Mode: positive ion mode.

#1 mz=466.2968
109.1033:30, 121.1007:23 (C9H13+), 126.0213:100 (C2H8NO3S+), 135.1164:31 (C10H15+), 147.1140:28
163.1482:26 (C12H19+), 208.0617:33, 215.1753:23, 323.2606:26, 341.2812:36 (C24H37O+)
Interpretation: Composition C26H44NO4S+; not identified further. Class: Steroids and steroid derivatives. Confidence 1.00. RT 319 s.

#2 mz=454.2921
98.9839:4 (H4O4P+), 109.0988:5, 147.1139:4, 149.1394:5, 199.1446:5
213.1637:4 (C16H21+), 282.2767:18 (C18H36NO+), 313.2733:100 (C19H37O3+), 314.2411:7, 314.2816:12
Interpretation: LPE 16:0, C21H44NO7P, [M+H]+; lysophosphatidylethanolamine by its class-specific fragments. RT 351 s.

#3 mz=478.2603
126.0227:100 (C2H8NO3S+), 147.1181:39 (C11H15+), 175.1469:39 (C13H19+), 177.1258:50 (C12H17O+), 201.1639:44 (C15H21+)
208.0647:56 (C7H14NO4S+), 215.1772:43 (C16H23+), 217.1608:49 (C12H25OS+), 353.2459:69 (C24H33O2+), 464.2779:42
Interpretation: Composition C26H40NO5S+; not identified further. Class: Steroids and steroid derivatives. Confidence 0.98. RT 279 s.

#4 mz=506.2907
148.0032:100, 149.0050:5, 150.0001:3, 488.2771:49 (C26H43NNaO4S+ (H2O lost)), 489.2794:12
490.2738:3
Interpretation: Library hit: Taurolithocholic acid; C26H45NO5S; [M+Na]+; CC(CCC(=O)NCCS(=O)(=O)O)C1CCC2C3CCC4CC(O)CCC4(C)C3CCC12C. Ambiguous: CC(CCC(=O)NCCS(=O)(=O)O)C1CCC2C3CCC4CCCCC4(C)C3CC(O)C12C fits too. Class: Lipids and lipid-like molecules > Steroids and steroid derivatives. RT 318 s.

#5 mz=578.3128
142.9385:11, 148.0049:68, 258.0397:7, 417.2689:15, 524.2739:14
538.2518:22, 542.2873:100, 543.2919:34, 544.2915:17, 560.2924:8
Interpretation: Ion C29H49NNaO7S+, likely [M+Na]+ of C29H49NO7S; structure open. Class: Steroids and steroid derivatives. Confidence 0.94. RT 304 s.

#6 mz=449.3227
141.0880:30, 213.1631:24 (C16H21+), 227.1762:18, 241.1944:21 (C18H25+), 253.1942:45
254.2022:43, 255.2093:100 (C19H27+), 285.1876:18, 413.3058:30 (C27H41O3+ (2 H2O lost)), 414.3114:18
Interpretation: Composition C27H45O5+; not identified further. Class: Steroids and steroid derivatives. Confidence 0.92. RT 275 s.
Possible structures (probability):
  10% CC(CCC(O)C(C)C(=O)O)C1CCC2C3C(O)CC4CC(O)CCC4(C)C3CC(O)C12C as [M+H-H2O]+
  4% C=CCC(CC(C)C1CCC2C3C(O)CC4CC(O)CCC4(C)C3CC(O)C12C)C(=O)O as [M+H]+
  86% other

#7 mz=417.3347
109.1017:100 (C8H13+), 147.1152:65 (C11H15+), 159.1154:65 (C12H15+), 185.1350:42, 187.1441:42
253.1931:47, 255.2133:64, 363.3045:48 (C27H39+ (3 H2O lost)), 381.3135:91 (C27H41O+ (2 H2O lost)), 417.3359:41 (precursor)
Interpretation: Composition C27H45O3+; not identified further. Class: Steroids and steroid derivatives. Confidence 1.00. RT 320 s.

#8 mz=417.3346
147.1179:60 (C11H15+), 159.1175:50 (C12H15+), 199.1453:51, 213.1610:57, 255.2090:100 (C19H27+)
269.1911:53, 269.2242:62 (C20H29+), 363.3021:50 (C27H39+ (3 H2O lost)), 381.3164:78 (C27H41O+ (2 H2O lost)), 417.3369:58 (precursor)
Interpretation: Composition C27H45O3+; not identified further. Class: Steroids and steroid derivatives. Confidence 1.00. RT 299 s.

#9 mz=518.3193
104.1070:45 (C5H14NO+), 146.9801:22, 184.0710:14, 313.2742:29 (C19H37O3+), 314.2712:8 (C18H36NO3+)
367.3388:9, 423.3257:8 (C22H48O5P+ (C2H2NNaO2 lost)), 441.3324:9 (C22H50O6P+ (C2NNaO lost)), 459.2441:100 (C21H41NaO7P+ (C3H9N lost)), 460.2472:28
Interpretation: Lipid LPC 16:0 (C24H50NO7P, [M+Na]+); chains and positions are not fixed. Confidence 0.91. RT 354 s.

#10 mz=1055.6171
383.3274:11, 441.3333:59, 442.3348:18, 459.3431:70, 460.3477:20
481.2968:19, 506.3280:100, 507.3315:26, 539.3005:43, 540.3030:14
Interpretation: Ion C54H96NaO14S2+, likely [2M+Na]+ of C27H48O7S; structure open. Another ion of the same compound would help confirm this. Confidence 0.91. RT 326 s.

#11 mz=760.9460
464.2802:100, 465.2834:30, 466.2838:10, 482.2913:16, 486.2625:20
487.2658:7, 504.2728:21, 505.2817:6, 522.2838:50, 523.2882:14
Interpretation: Unknown. RT 263 s.

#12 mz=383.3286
145.1015:46 (C11H13+), 159.1163:39 (C12H15+), 173.1329:37 (C13H17+), 199.1478:40 (C15H19+), 201.1637:41 (C15H21+)
213.1635:57 (C16H21+), 215.1791:37 (C16H23+), 255.2094:37 (C19H27+), 281.2257:36 (C21H29+), 365.3179:100 (C27H41+ (H2O lost))
Interpretation: Composition C27H43O+; not identified further. Class: Steroids and steroid derivatives. Confidence 0.99. RT 324 s.

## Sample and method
Source given for the study: animalia
Acquired on: maXis
Preparation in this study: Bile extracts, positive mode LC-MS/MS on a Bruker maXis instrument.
Material: bile
Method: positive mode LC-MS/MS, maXis
Title: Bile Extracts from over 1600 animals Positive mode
